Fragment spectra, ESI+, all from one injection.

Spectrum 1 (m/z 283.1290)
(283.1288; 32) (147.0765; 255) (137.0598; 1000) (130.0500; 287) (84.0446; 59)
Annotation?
Likely formula C13H18N2O5 ([M+H]+, ion C13H19N2O5+). Likely class: Carboxylic acids and derivatives. RT = 31 s.
Assigned peaks: 84.0446 C4H6NO+ | 130.0500 C5H8NO3+ | 137.0598 C8H9O2+ | 147.0765 C5H11N2O3+ | 283.1288 precursor
Possible structures for C13H18N2O5 [M+H]+ (probability): 0.13 COc1cc(CNC(CCC(N)=O)C(=O)O)ccc1O | 0.06 COc1cc(CNC(=O)CCC(N)C(=O)O)ccc1O (in silico) | 0.81 none of these

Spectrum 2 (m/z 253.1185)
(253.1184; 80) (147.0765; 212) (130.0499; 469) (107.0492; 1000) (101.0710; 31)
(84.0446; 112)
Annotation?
The ion is C12H17N2O4+. Likely class: Carboxylic acids and derivatives. RT = 31 s.
Assigned peaks: 84.0446 C4H6NO+ | 107.0492 C7H7O+ | 130.0499 C5H8NO3+ | 147.0765 C5H11N2O3+ | 253.1184 precursor

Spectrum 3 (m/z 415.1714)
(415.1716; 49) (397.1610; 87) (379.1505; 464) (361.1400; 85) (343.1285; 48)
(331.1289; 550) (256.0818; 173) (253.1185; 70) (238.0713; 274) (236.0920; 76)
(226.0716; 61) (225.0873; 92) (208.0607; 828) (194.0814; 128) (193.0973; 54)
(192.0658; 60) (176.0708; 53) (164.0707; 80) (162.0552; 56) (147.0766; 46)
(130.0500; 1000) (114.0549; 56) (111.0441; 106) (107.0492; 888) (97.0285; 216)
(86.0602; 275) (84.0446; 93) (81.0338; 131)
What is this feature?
Likely formula C18H26N2O9 ([M+H]+, ion C18H27N2O9+). Likely class: Carboxylic acids and derivatives. RT = 32 s.
Assigned peaks: 81.0338 C5H5O+ | 84.0446 C4H6NO+ | 86.0602 C4H8NO+ | 97.0285 C5H5O2+ | 107.0492 C7H7O+ | 111.0441 C6H7O2+ | 114.0549 C5H8NO2+ | 130.0500 C5H8NO3+ | 147.0766 C5H11N2O3+ | 162.0552 C9H8NO2+ | 164.0707 C9H10NO2+ | 176.0708 C10H10NO2+ | 192.0658 C10H10NO3+ | 193.0973 C10H13N2O2+ | 194.0814 C10H12NO3+ | 208.0607 C10H10NO4+ | 225.0873 C10H13N2O4+ | 226.0716 C10H12NO5+ | 236.0920 C12H14NO4+ | 238.0713 C11H12NO5+ | 253.1185 C12H17N2O4+ | 256.0818 C11H14NO6+ | 331.1289 C17H19N2O5+ (loss of CH8O4) | 343.1285 C18H19N2O5+ (loss of H8O4) | 361.1400 C18H21N2O6+ (loss of 3 H2O) | 379.1505 C18H23N2O7+ (loss of 2 H2O) | 397.1610 C18H25N2O8+ (loss of H2O) | 415.1716 precursor

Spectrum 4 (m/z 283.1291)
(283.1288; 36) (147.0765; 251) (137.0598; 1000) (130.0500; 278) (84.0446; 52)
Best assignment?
The ion is C13H19N2O5+. Likely class: Carboxylic acids and derivatives. RT = 36 s.
Assigned peaks: 84.0446 C4H6NO+ | 130.0500 C5H8NO3+ | 137.0598 C8H9O2+ | 147.0765 C5H11N2O3+ | 283.1288 precursor

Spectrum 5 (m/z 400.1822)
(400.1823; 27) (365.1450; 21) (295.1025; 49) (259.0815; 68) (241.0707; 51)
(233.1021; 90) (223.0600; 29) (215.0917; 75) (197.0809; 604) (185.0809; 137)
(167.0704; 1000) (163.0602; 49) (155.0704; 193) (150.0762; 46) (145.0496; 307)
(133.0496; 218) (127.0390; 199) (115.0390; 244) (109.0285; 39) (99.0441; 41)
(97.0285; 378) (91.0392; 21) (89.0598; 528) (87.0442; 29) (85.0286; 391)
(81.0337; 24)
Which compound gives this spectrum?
Likely formula C15H26O11 ([M+NH4]+, ion C15H30NO11+). RT = 37 s.
Assigned peaks: 85.0286 C4H5O2+ | 89.0598 C4H9O2+ | 97.0285 C5H5O2+ | 99.0441 C5H7O2+ | 115.0390 C5H7O3+ | 127.0390 C6H7O3+ | 133.0496 C5H9O4+ | 145.0496 C6H9O4+ | 150.0762 C5H12NO4+ | 155.0704 C8H11O3+ | 163.0602 C6H11O5+ | 167.0704 C9H11O3+ | 185.0809 C9H13O4+ | 197.0809 C10H13O4+ | 215.0917 C10H15O5+ | 233.1021 C10H17O6+ | 295.1025 C11H19O9+ | 400.1823 precursor

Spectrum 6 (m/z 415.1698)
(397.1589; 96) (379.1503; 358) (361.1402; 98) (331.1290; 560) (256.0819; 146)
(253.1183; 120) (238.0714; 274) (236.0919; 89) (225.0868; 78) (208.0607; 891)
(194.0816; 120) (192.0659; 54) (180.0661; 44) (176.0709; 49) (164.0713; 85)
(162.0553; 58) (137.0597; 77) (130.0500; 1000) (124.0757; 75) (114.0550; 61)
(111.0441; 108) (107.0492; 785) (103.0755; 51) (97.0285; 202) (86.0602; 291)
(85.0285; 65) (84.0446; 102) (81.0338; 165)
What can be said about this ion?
Likely formula C18H26N2O9 ([M+H]+, ion C18H27N2O9+). Likely class: Carboxylic acids and derivatives. RT = 37 s.
Assigned peaks: 81.0338 C5H5O+ | 84.0446 C4H6NO+ | 85.0285 C4H5O2+ | 86.0602 C4H8NO+ | 97.0285 C5H5O2+ | 103.0755 C5H11O2+ | 107.0492 C7H7O+ | 111.0441 C6H7O2+ | 114.0550 C5H8NO2+ | 124.0757 C7H10NO+ | 130.0500 C5H8NO3+ | 137.0597 C8H9O2+ | 162.0553 C9H8NO2+ | 164.0713 C9H10NO2+ | 176.0709 C10H10NO2+ | 180.0661 C9H10NO3+ | 192.0659 C10H10NO3+ | 194.0816 C10H12NO3+ | 208.0607 C10H10NO4+ | 225.0868 C10H13N2O4+ | 236.0919 C12H14NO4+ | 238.0714 C11H12NO5+ | 253.1183 C12H17N2O4+ | 256.0819 C11H14NO6+ | 331.1290 C17H19N2O5+ (loss of CH8O4) | 361.1402 C18H21N2O6+ (loss of 3 H2O) | 379.1503 C18H23N2O7+ (loss of 2 H2O)

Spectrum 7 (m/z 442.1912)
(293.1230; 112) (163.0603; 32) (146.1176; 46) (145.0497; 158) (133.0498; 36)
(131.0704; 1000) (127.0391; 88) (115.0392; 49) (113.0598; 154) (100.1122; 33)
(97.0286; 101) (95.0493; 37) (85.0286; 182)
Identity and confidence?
Likely formula C17H28O12 ([M+NH4]+, ion C17H32NO12+). RT = 38 s.
Assigned peaks: 85.0286 C4H5O2+ | 97.0286 C5H5O2+ | 113.0598 C6H9O2+ | 115.0392 C5H7O3+ | 127.0391 C6H7O3+ | 131.0704 C6H11O3+ | 145.0497 C6H9O4+ | 293.1230 C12H21O8+

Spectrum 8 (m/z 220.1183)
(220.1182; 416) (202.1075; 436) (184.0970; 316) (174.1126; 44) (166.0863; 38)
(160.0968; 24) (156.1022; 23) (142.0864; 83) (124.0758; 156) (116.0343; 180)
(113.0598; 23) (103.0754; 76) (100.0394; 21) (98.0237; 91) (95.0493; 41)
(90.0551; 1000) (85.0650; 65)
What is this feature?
Level 2: pantothenic acid | C9H17NO5 | [M+H]+ | CC(C)(CO)C(O)C(=O)NCCC(=O)O No standard was run, so an isomer is possible. RT = 39 s.
Assigned peaks: 85.0650 C5H9O+ | 90.0551 C3H8NO2+ | 95.0493 C6H7O+ | 98.0237 C4H4NO2+ | 100.0394 C4H6NO2+ | 103.0754 C5H11O2+ from *C(O)C(C)(C)CO | 113.0598 C6H9O2+ | 116.0343 C4H6NO3+ from *C(=O)NCCC(=O)O | 124.0758 C7H10NO+ (loss of C2H8O4) | 142.0864 C7H12NO2+ (loss of C2H6O3) | 156.1022 C8H14NO2+ (loss of CH2O2 + H2O) | 160.0968 C7H14NO3+ from *CNC(=O)C(O)C(C)(C)CO | 166.0863 C9H12NO2+ (loss of 3 H2O) | 174.1126 C8H16NO3+ (loss of CH2O2) | 184.0970 C9H14NO3+ (loss of 2 H2O) | 202.1075 C9H16NO4+ (loss of H2O) | 220.1182 precursor

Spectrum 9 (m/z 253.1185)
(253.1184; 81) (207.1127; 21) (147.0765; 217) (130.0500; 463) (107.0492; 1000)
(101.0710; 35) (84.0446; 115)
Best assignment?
Likely formula C12H16N2O4 ([M+H]+, ion C12H17N2O4+). RT = 42 s.
Assigned peaks: 84.0446 C4H6NO+ | 107.0492 C7H7O+ | 130.0500 C5H8NO3+ | 147.0765 C5H11N2O3+ | 253.1184 precursor
Possible structures for C12H16N2O4 [M+H]+ (probability): 0.42 NC(CCC(=O)NCc1ccc(O)cc1)C(=O)O | 0.07 NC(CCC(=O)NCc1ccccc1O)C(=O)O | 0.51 none of these

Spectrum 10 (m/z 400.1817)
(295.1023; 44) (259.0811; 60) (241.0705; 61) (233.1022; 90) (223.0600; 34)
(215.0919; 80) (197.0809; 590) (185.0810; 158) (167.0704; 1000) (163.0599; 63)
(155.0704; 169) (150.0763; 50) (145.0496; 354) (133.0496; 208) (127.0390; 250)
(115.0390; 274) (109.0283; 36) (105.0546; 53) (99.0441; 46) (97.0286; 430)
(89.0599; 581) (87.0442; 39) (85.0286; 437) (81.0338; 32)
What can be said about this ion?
Likely formula C15H26O11 ([M+NH4]+, ion C15H30NO11+). RT = 43 s.
Assigned peaks: 85.0286 C4H5O2+ | 89.0599 C4H9O2+ | 97.0286 C5H5O2+ | 99.0441 C5H7O2+ | 105.0546 C4H9O3+ | 115.0390 C5H7O3+ | 127.0390 C6H7O3+ | 133.0496 C5H9O4+ | 145.0496 C6H9O4+ | 150.0763 C5H12NO4+ | 155.0704 C8H11O3+ | 163.0599 C6H11O5+ | 167.0704 C9H11O3+ | 185.0810 C9H13O4+ | 197.0809 C10H13O4+ | 215.0919 C10H15O5+ | 233.1022 C10H17O6+ | 295.1023 C11H19O9+

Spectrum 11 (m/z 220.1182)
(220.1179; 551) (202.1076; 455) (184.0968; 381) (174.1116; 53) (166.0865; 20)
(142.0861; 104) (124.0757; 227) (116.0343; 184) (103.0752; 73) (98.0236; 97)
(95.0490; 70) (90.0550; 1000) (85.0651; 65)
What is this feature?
Putatively pantothenic acid (C9H17NO5, [M+H]+): CC(C)(CO)C(O)C(=O)NCCC(=O)O A positional isomer or stereoisomer could give the same spectrum. RT = 44 s.
Assigned peaks: 85.0651 C5H9O+ | 90.0550 C3H8NO2+ | 95.0490 C6H7O+ | 98.0236 C4H4NO2+ | 103.0752 C5H11O2+ from *C(O)C(C)(C)CO | 116.0343 C4H6NO3+ from *C(=O)NCCC(=O)O | 124.0757 C7H10NO+ (loss of C2H8O4) | 142.0861 C7H12NO2+ (loss of C2H6O3) | 166.0865 C9H12NO2+ (loss of 3 H2O) | 174.1116 C8H16NO3+ (loss of CH2O2) | 184.0968 C9H14NO3+ (loss of 2 H2O) | 202.1076 C9H16NO4+ (loss of H2O) | 220.1179 precursor

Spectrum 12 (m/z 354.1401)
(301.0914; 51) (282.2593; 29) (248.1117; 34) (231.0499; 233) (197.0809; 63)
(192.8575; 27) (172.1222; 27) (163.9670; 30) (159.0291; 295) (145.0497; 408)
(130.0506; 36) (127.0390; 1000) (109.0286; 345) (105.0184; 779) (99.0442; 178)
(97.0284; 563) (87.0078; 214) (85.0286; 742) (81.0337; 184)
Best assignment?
Likely formula C13H20O10 ([M+NH4]+, ion C13H24NO10+). RT = 46 s.
Assigned peaks: 81.0337 C5H5O+ | 85.0286 C4H5O2+ | 87.0078 C3H3O3+ | 97.0284 C5H5O2+ | 99.0442 C5H7O2+ | 105.0184 C3H5O4+ | 109.0286 C6H5O2+ | 127.0390 C6H7O3+ | 145.0497 C6H9O4+ | 159.0291 C6H7O5+ | 197.0809 C10H13O4+ | 301.0914 C13H17O8+ (loss of 2 H2O + NH3)

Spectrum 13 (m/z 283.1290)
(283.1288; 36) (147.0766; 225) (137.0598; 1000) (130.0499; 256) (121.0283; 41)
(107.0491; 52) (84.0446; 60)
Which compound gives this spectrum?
Likely formula C13H18N2O5 ([M+H]+, ion C13H19N2O5+). RT = 47 s.
Assigned peaks: 84.0446 C4H6NO+ | 107.0491 C7H7O+ | 121.0283 C7H5O2+ | 130.0499 C5H8NO3+ | 137.0598 C8H9O2+ | 147.0766 C5H11N2O3+ | 283.1288 precursor
Possible structures for C13H18N2O5 [M+H]+ (probability): 0.13 COc1cc(CNC(CCC(N)=O)C(=O)O)ccc1O | 0.06 COc1cc(CNC(=O)CCC(N)C(=O)O)ccc1O (in silico) | 0.81 none of these

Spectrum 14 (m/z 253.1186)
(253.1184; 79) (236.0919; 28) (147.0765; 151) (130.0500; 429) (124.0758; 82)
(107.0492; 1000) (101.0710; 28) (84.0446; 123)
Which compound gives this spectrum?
Likely formula C12H16N2O4 ([M+H]+, ion C12H17N2O4+). Likely class: Carboxylic acids and derivatives. RT = 48 s.
Assigned peaks: 84.0446 C4H6NO+ | 107.0492 C7H7O+ | 124.0758 C7H10NO+ | 130.0500 C5H8NO3+ | 147.0765 C5H11N2O3+ | 253.1184 precursor
Possible structures for C12H16N2O4 [M+H]+ (probability): 0.42 NC(CCC(=O)NCc1ccc(O)cc1)C(=O)O | 0.07 NC(CCC(=O)NCc1ccccc1O)C(=O)O | 0.51 none of these

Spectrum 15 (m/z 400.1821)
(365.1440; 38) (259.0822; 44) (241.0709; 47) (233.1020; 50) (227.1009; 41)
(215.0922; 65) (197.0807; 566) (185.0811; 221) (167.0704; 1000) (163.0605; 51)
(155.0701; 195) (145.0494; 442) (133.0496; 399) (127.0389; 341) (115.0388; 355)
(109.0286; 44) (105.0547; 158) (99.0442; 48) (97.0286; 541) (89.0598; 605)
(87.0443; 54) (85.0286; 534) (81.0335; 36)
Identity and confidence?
Likely formula C15H26O11 ([M+NH4]+, ion C15H30NO11+). RT = 48 s.
Assigned peaks: 85.0286 C4H5O2+ | 87.0443 C4H7O2+ | 89.0598 C4H9O2+ | 97.0286 C5H5O2+ | 99.0442 C5H7O2+ | 105.0547 C4H9O3+ | 109.0286 C6H5O2+ | 115.0388 C5H7O3+ | 127.0389 C6H7O3+ | 133.0496 C5H9O4+ | 145.0494 C6H9O4+ | 155.0701 C8H11O3+ | 163.0605 C6H11O5+ | 167.0704 C9H11O3+ | 185.0811 C9H13O4+ | 197.0807 C10H13O4+ | 215.0922 C10H15O5+ | 233.1020 C10H17O6+

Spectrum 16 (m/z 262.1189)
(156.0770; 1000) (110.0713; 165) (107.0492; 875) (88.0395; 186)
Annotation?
Likely formula C13H15N3O3 ([M+H]+, ion C13H16N3O3+). Likely class: Carboxylic acids and derivatives. RT = 49 s.
Assigned peaks: 88.0395 C3H6NO2+ | 107.0492 C7H7O+ | 110.0713 C5H8N3+ | 156.0770 C6H10N3O2+

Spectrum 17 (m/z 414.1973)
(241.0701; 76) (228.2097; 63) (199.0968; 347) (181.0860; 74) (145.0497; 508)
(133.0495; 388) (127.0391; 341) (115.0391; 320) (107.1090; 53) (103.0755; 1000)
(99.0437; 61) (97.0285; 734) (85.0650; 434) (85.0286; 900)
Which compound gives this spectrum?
Likely formula C16H28O11 ([M+NH4]+, ion C16H32NO11+). RT = 50 s.
Assigned peaks: 85.0286 C4H5O2+ | 85.0650 C5H9O+ | 97.0285 C5H5O2+ | 99.0437 C5H7O2+ | 103.0755 C5H11O2+ | 115.0391 C5H7O3+ | 127.0391 C6H7O3+ | 133.0495 C5H9O4+ | 145.0497 C6H9O4+ | 181.0860 C10H13O3+ | 199.0968 C10H15O4+
Possible structures for C16H28O11 [M+NH4]+ (probability): 0.13 CC(=O)CC(C)OC1OC(COC2OCC(O)C(O)C2O)C(O)C(O)C1O (in silico) | 0.05 CCC(C)C(=O)OC1OC(COC2OCC(O)C(O)C2O)C(O)C(O)C1O | 0.82 none of these

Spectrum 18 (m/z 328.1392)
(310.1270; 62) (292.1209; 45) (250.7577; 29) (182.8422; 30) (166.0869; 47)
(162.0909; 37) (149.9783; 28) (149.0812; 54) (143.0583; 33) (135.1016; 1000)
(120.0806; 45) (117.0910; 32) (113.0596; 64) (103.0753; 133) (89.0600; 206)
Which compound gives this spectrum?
The ion is C15H22NO7+. Likely class: Carboxylic acids and derivatives. RT = 50 s.
Assigned peaks: 89.0600 C4H9O2+ | 103.0753 C5H11O2+ | 113.0596 C6H9O2+ | 120.0806 C8H10N+ | 135.1016 C6H15O3+ | 149.0812 C6H13O4+ | 166.0869 C9H12NO2+

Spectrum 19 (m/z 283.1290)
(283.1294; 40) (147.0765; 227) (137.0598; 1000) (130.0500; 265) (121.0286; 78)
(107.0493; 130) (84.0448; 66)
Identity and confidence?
Likely formula C13H18N2O5 ([M+H]+, ion C13H19N2O5+). Likely class: Carboxylic acids and derivatives. RT = 53 s.
Assigned peaks: 84.0448 C4H6NO+ | 107.0493 C7H7O+ | 121.0286 C7H5O2+ | 130.0500 C5H8NO3+ | 137.0598 C8H9O2+ | 147.0765 C5H11N2O3+ | 283.1294 precursor
Possible structures for C13H18N2O5 [M+H]+ (probability): 0.13 COc1cc(CNC(CCC(N)=O)C(=O)O)ccc1O | 0.06 COc1cc(CNC(=O)CCC(N)C(=O)O)ccc1O (in silico) | 0.81 none of these

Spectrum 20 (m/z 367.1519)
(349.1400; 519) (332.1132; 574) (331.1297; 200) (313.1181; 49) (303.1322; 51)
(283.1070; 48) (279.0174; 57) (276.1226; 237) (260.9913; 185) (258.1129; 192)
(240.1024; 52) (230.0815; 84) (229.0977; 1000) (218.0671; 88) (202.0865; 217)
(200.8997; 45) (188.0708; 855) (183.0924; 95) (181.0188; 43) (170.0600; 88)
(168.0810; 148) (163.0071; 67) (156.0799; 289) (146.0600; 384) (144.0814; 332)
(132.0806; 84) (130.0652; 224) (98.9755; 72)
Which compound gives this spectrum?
Tentative: 1-beta-D-Glucopyranosyl-L-tryptophan (C17H22N2O7, [M+H]+), NC(Cc1cn(C2OC(CO)C(O)C(O)C2O)c2ccccc12)C(=O)O, or a close isomer. (Nucleosides, nucleotides, and analogues / Nucleoside and nucleotide analogues). RT = 53 s.
Assigned peaks: 130.0652 C9H8N+ | 132.0806 C9H10N+ | 144.0814 C10H10N+ | 146.0600 C9H8NO+ | 156.0799 C11H10N+ | 168.0810 C12H10N+ | 170.0600 C11H8NO+ | 183.0924 C12H11N2+ | 188.0708 C11H10NO2+ | 202.0865 C12H12NO2+ | 229.0977 C13H13N2O2+ | 230.0815 C13H12NO3+ | 240.1024 C15H14NO2+ | 258.1129 C15H16NO3+ | 276.1226 C15H18NO4+ (loss of C2H5NO3) | 332.1132 C17H18NO6+ (loss of H2O + NH3)

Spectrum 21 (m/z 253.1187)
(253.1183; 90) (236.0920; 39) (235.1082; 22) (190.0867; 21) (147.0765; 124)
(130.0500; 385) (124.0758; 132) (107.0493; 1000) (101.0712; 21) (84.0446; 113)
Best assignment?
Likely formula C12H16N2O4 ([M+H]+, ion C12H17N2O4+). Likely class: Carboxylic acids and derivatives. RT = 53 s.
Assigned peaks: 84.0446 C4H6NO+ | 107.0493 C7H7O+ | 124.0758 C7H10NO+ | 130.0500 C5H8NO3+ | 147.0765 C5H11N2O3+ | 253.1183 precursor
Possible structures for C12H16N2O4 [M+H]+ (probability): 0.42 NC(CCC(=O)NCc1ccc(O)cc1)C(=O)O | 0.07 NC(CCC(=O)NCc1ccccc1O)C(=O)O | 0.51 none of these

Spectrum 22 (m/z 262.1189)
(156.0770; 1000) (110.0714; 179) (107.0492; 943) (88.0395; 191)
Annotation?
Likely formula C13H15N3O3 ([M+H]+, ion C13H16N3O3+). Likely class: Carboxylic acids and derivatives. RT = 54 s.
Assigned peaks: 88.0395 C3H6NO2+ | 107.0492 C7H7O+ | 110.0714 C5H8N3+ | 156.0770 C6H10N3O2+

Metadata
Organism or sample type: Cucumis melo
MS platform: Q Exactive
Sample: material: root, start section; time: 5 days
Study: bacterized roots
MassIVE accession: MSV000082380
